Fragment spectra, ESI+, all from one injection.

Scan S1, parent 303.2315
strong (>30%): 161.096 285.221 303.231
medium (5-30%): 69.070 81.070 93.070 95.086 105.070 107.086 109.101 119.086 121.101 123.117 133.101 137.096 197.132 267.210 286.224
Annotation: Ion formula C20H31O2+; adduct and structure open. Observed at 8.5 min.
Annotated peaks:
69.070 = C5H9+
81.070 = C6H9+
93.070 = C7H9+
95.086 = C7H11+
105.070 = C8H9+
107.086 = C8H11+
109.101 = C8H13+
119.086 = C9H11+
137.096 = C9H13O+
161.096 = C11H13O+
285.221 = C20H29O+ loss of H2O
303.231 = C20H31O2+ precursor
Possible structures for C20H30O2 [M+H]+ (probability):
Norethandrolone, CCC1(O)CCC2C3CCC4=CC(=O)CCC4C3CCC21C: 0.12
not listed: 0.88

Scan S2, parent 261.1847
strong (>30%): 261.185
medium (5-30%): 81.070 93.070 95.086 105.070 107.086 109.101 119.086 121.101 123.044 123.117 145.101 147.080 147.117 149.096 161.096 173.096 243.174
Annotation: Ion formula C17H25O2+; adduct and structure open. Observed at 8.6 min.
Annotated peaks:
81.070 = C6H9+
93.070 = C7H9+
95.086 = C7H11+
105.070 = C8H9+
107.086 = C8H11+
109.101 = C8H13+
119.086 = C9H11+
123.044 = C7H7O2+
161.096 = C11H13O+
173.096 = C12H13O+ loss of C5H12O
243.174 = C17H23O+ loss of H2O
261.185 = C17H25O2+ precursor

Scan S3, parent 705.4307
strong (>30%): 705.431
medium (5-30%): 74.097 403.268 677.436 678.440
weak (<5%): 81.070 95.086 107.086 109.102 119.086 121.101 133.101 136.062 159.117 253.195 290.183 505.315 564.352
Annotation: Likely formula C37H58N6O6 ([M+Na]+, ion C37H58N6NaO6+). This ion alone may not settle the call. Observed at 8.6 min.
Annotated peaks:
74.097 = C4H12N+
81.070 = C6H9+
95.086 = C7H11+
107.086 = C8H11+
109.102 = C8H13+
119.086 = C9H11+
136.062 = C5H6N5+
253.195 = C19H25+
403.268 = C20H36N4NaO3+
564.352 = C30H47N5NaO4+
677.436 = C36H58N6NaO5+ loss of CO
705.431 = C37H58N6NaO6+ precursor

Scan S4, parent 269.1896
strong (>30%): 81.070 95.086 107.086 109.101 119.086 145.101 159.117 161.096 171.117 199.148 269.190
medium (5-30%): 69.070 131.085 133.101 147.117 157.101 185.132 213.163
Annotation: Ion formula C19H25O+; adduct and structure open. Possibly formed in the source. Observed at 8.5 min.
Annotated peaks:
69.070 = C5H9+
81.070 = C6H9+
95.086 = C7H11+
107.086 = C8H11+
109.101 = C8H13+
119.086 = C9H11+
161.096 = C11H13O+
185.132 = C14H17+ loss of C5H8O
199.148 = C15H19+ loss of C4H6O
213.163 = C16H21+ loss of C3H4O
269.190 = C19H25O+ precursor

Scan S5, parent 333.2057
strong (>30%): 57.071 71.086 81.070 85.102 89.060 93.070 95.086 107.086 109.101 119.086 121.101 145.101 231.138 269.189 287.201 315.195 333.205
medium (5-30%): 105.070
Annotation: Likely formula C20H28O4 ([M+H]+, ion C20H29O4+). Observed at 8.7 min.
Annotated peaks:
57.071 = C4H9+
71.086 = C5H11+
81.070 = C6H9+
85.102 = C6H13+
93.070 = C7H9+
95.086 = C7H11+
105.070 = C8H9+
107.086 = C8H11+
109.101 = C8H13+
119.086 = C9H11+
231.138 = C15H19O2+
269.189 = C19H25O+ loss of CH2O2 + H2O
287.201 = C19H27O2+ loss of CH2O2
315.195 = C20H27O3+ loss of H2O
333.205 = C20H29O4+ precursor

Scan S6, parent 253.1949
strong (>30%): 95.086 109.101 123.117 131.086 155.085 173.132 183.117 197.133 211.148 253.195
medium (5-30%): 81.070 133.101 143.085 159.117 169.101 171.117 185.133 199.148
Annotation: Ion formula C19H25+; adduct and structure open. Observed at 8.6 min.
Annotated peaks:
81.070 = C6H9+
95.086 = C7H11+
109.101 = C8H13+
143.085 = C11H11+
155.085 = C12H11+ loss of C7H14
169.101 = C13H13+ loss of C6H12
183.117 = C14H15+ loss of C5H10
185.133 = C14H17+ loss of C5H8
197.133 = C15H17+ loss of C4H8
199.148 = C15H19+ loss of C4H6
211.148 = C16H19+ loss of C3H6
253.195 = C19H25+ precursor

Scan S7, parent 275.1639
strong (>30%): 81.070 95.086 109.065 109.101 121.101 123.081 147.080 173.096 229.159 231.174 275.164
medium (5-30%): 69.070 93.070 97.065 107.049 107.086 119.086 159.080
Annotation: Likely formula C17H22O3 ([M+H]+, ion C17H23O3+). Class: Prenol lipids. Observed at 8.6 min.
Annotated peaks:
69.070 = C5H9+
81.070 = C6H9+
93.070 = C7H9+
95.086 = C7H11+
97.065 = C6H9O+
107.049 = C7H7O+
107.086 = C8H11+
109.065 = C7H9O+
109.101 = C8H13+
119.086 = C9H11+
123.081 = C8H11O+
159.080 = C11H11O+
173.096 = C12H13O+
229.159 = C16H21O+ loss of CH2O2
231.174 = C16H23O+ loss of CO2
275.164 = C17H23O3+ precursor
Possible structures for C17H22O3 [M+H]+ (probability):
Podocarpic acid, CC1(C(=O)O)CCCC2(C)c3cc(O)ccc3CCC12: 0.30
CC1(C(=O)O)CCCC2(C)C3C=CC(=O)C=C3CCC12 (in silico): 0.03
not listed: 0.67

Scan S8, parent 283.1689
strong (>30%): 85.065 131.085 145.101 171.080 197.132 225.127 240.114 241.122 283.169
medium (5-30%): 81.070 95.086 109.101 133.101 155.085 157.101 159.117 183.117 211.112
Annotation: Ion formula C19H23O2+; adduct and structure open. Observed at 8.5 min.
Annotated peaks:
81.070 = C6H9+
85.065 = C5H9O+
95.086 = C7H11+
109.101 = C8H13+
155.085 = C12H11+
171.080 = C12H11O+
183.117 = C14H15+
197.132 = C15H17+ loss of C4H6O2
211.112 = C15H15O+ loss of C4H8O
225.127 = C16H17O+ loss of C3H6O
240.114 = C16H16O2+•
241.122 = C16H17O2+ loss of C3H6
283.169 = C19H23O2+ precursor
Possible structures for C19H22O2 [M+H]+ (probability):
12-hydroxy-1-oxo-20-norabieta-5(10),6,8,11,13-pentaene, CC(C)c1cc2ccc3c(c2cc1O)C(=O)CCC3(C)C: 0.07
CC1=C2C=Cc3c(ccc(C(C)C)c3O)C2(C)CCC1=O (in silico): 0.05
not listed: 0.88

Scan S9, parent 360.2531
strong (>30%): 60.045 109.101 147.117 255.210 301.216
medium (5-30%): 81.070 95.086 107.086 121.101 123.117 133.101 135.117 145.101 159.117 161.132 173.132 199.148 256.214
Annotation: Likely formula C22H33NO3 ([M+H]+, ion C22H34NO3+). Class: Prenol lipids. Observed at 8.6 min.
Annotated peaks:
60.045 = C2H6NO+
81.070 = C6H9+
95.086 = C7H11+
107.086 = C8H11+
109.101 = C8H13+
161.132 = C12H17+
199.148 = C15H19+
255.210 = C19H27+
301.216 = C20H29O2+ loss of C2H5NO

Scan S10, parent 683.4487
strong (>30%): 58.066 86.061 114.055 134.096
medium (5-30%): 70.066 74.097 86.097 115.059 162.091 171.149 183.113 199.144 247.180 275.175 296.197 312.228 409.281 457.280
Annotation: Likely formula C37H58N6O6 ([M+H]+, ion C37H59N6O6+). Class: Carboxylic acids and derivatives. Observed at 8.6 min.
Annotated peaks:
58.066 = C3H8N+
70.066 = C4H8N+
74.097 = C4H12N+
86.061 = C4H8NO+
86.097 = C5H12N+
114.055 = C5H8NO2+
134.096 = C9H12N+
162.091 = C10H12NO+
171.149 = C9H19N2O+
183.113 = C9H15N2O2+
199.144 = C10H19N2O2+
247.180 = C15H23N2O+
275.175 = C14H21N5O+•
296.197 = C15H26N3O3+
312.228 = C16H30N3O3+
409.281 = C21H37N4O4+
457.280 = C25H37N4O4+

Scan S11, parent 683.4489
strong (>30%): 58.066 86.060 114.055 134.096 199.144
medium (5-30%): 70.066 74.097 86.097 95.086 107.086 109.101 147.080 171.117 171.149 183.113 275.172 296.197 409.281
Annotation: Likely formula C37H58N6O6 ([M+H]+, ion C37H59N6O6+). Observed at 8.7 min.
Annotated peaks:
58.066 = C3H8N+
70.066 = C4H8N+
74.097 = C4H12N+
86.060 = C4H8NO+
86.097 = C5H12N+
95.086 = C7H11+
107.086 = C8H11+
109.101 = C8H13+
114.055 = C5H8NO2+
134.096 = C9H12N+
171.149 = C9H19N2O+
183.113 = C9H15N2O2+
199.144 = C10H19N2O2+
275.172 = C11H23N4O4+
296.197 = C15H26N3O3+
409.281 = C21H37N4O4+

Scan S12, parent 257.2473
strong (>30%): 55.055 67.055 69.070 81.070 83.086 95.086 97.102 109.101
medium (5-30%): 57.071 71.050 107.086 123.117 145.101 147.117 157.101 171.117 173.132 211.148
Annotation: Ion formula C16H33O2+; adduct and structure open. Observed at 8.6 min.
Annotated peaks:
55.055 = C4H7+
57.071 = C4H9+
67.055 = C5H7+
69.070 = C5H9+
71.050 = C4H7O+
81.070 = C6H9+
83.086 = C6H11+
95.086 = C7H11+
97.102 = C7H13+
107.086 = C8H11+
109.101 = C8H13+
Possible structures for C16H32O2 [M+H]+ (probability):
16-hydroxyhexadecan-2-one, CC(=O)CCCCCCCCCCCCCCO: 0.09
OCCCCCCC=CCCCCCCCCO (in silico): 0.08
not listed: 0.83

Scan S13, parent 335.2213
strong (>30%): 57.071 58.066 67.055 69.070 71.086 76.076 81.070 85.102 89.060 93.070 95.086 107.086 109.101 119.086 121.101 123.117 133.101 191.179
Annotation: Likely formula C20H30O4 ([M+H]+, ion C20H31O4+). Observed at 8.6 min.
Annotated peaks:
57.071 = C4H9+
67.055 = C5H7+
69.070 = C5H9+
71.086 = C5H11+
81.070 = C6H9+
85.102 = C6H13+
93.070 = C7H9+
95.086 = C7H11+
107.086 = C8H11+
109.101 = C8H13+
119.086 = C9H11+
191.179 = C14H23+

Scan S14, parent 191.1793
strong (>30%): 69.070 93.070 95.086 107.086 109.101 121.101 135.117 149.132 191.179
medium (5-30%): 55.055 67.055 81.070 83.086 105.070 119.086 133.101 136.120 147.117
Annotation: Ion formula C14H23+; adduct and structure open. Observed at 8.6 min.
Annotated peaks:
55.055 = C4H7+
67.055 = C5H7+
69.070 = C5H9+
81.070 = C6H9+
83.086 = C6H11+
93.070 = C7H9+ loss of C7H14
95.086 = C7H11+ loss of C7H12
105.070 = C8H9+ loss of C6H14
107.086 = C8H11+ loss of C6H12
109.101 = C8H13+ loss of C6H10
119.086 = C9H11+ loss of C5H12
149.132 = C11H17+ loss of C3H6
191.179 = C14H23+ precursor

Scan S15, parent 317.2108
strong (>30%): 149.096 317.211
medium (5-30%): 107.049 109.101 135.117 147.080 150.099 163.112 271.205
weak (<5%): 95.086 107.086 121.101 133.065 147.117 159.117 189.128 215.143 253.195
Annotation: Ion formula C20H29O3+; adduct and structure open. Class: Prenol lipids. Observed at 8.6 min.
Annotated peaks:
95.086 = C7H11+
107.049 = C7H7O+
109.101 = C8H13+
163.112 = C11H15O+
317.211 = C20H29O3+ precursor

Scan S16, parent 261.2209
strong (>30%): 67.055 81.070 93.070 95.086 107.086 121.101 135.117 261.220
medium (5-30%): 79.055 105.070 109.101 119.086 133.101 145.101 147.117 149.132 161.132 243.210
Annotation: Ion formula C18H29O+; adduct and structure open. Observed at 8.5 min.
Annotated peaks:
67.055 = C5H7+
79.055 = C6H7+
81.070 = C6H9+
93.070 = C7H9+
95.086 = C7H11+
105.070 = C8H9+
107.086 = C8H11+
109.101 = C8H13+
119.086 = C9H11+
149.132 = C11H17+
161.132 = C12H17+
243.210 = C18H27+ loss of H2O
261.220 = C18H29O+ precursor

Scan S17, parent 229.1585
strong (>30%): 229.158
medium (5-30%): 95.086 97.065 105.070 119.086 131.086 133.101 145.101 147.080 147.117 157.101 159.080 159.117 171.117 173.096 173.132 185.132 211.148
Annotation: Ion formula C16H21O+; adduct and structure open. Possibly formed in the source. Observed at 8.7 min.
Annotated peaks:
95.086 = C7H11+
97.065 = C6H9O+
105.070 = C8H9+
119.086 = C9H11+
159.080 = C11H11O+ loss of C5H10
173.096 = C12H13O+ loss of C4H8
185.132 = C14H17+ loss of C2H4O
211.148 = C16H19+ loss of H2O
229.158 = C16H21O+ precursor

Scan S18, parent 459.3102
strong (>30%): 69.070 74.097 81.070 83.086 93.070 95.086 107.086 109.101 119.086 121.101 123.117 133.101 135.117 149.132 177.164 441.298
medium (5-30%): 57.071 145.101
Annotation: Ion formula C28H43O5+; adduct and structure open. Observed at 8.6 min.
Annotated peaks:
57.071 = C4H9+
69.070 = C5H9+
81.070 = C6H9+
83.086 = C6H11+
93.070 = C7H9+
95.086 = C7H11+
107.086 = C8H11+
109.101 = C8H13+
119.086 = C9H11+
149.132 = C11H17+
177.164 = C13H21+
Possible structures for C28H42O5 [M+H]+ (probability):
CC(C)C(C)C=CC(C)C1CCC2(C3=CC(O)C4CC(O)CCC4(C)C3=O)OC(=O)CC12C: 0.06
Chaxine B, CC(C)C(C)C=CC(C)C1CCC2C(=CC(=O)OC3(C)CCC(O)CC3=O)C(=O)CCC21C: 0.06
12-epi-19-O-methylscalarin, COC1OC(=O)C2=CCC3C4(C)CCC5C(C)(C)CCCC5(C)C4CC(OC(C)=O)C3(C)C21: 0.05
CC(C)C(C)C=CC(C)C1CCC2C34CCC5C6OOC6CCC5(C)C3C(OO4)C(=O)C12C: 0.03
not listed: 0.80

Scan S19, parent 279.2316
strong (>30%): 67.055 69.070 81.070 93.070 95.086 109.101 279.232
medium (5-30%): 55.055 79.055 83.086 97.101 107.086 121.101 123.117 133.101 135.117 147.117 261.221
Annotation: Ion formula C18H31O2+; adduct and structure open. Observed at 8.5 min.
Annotated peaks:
55.055 = C4H7+
67.055 = C5H7+
69.070 = C5H9+
79.055 = C6H7+
81.070 = C6H9+
83.086 = C6H11+
93.070 = C7H9+
95.086 = C7H11+
97.101 = C7H13+
107.086 = C8H11+
109.101 = C8H13+
261.221 = C18H29O+ loss of H2O
279.232 = C18H31O2+ precursor

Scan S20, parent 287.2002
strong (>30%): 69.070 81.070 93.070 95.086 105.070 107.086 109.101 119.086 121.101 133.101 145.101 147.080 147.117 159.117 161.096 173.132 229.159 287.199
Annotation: Ion formula C19H27O2+; adduct and structure open. Observed at 8.4 min.
Annotated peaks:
69.070 = C5H9+
81.070 = C6H9+
93.070 = C7H9+
95.086 = C7H11+
105.070 = C8H9+
107.086 = C8H11+
109.101 = C8H13+
119.086 = C9H11+
161.096 = C11H13O+
229.159 = C16H21O+ loss of C3H6O
287.199 = C19H27O2+ precursor

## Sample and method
Source given for the study: environmental samples
Instrument: Q Exactive HF
Preparation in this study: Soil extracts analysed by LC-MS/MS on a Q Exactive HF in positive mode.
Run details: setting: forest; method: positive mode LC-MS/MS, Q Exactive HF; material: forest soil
Project: Tuebingen Forest Soil Meta-Metabolome
Keywords: Soil, Meta-Metabolome
MassIVE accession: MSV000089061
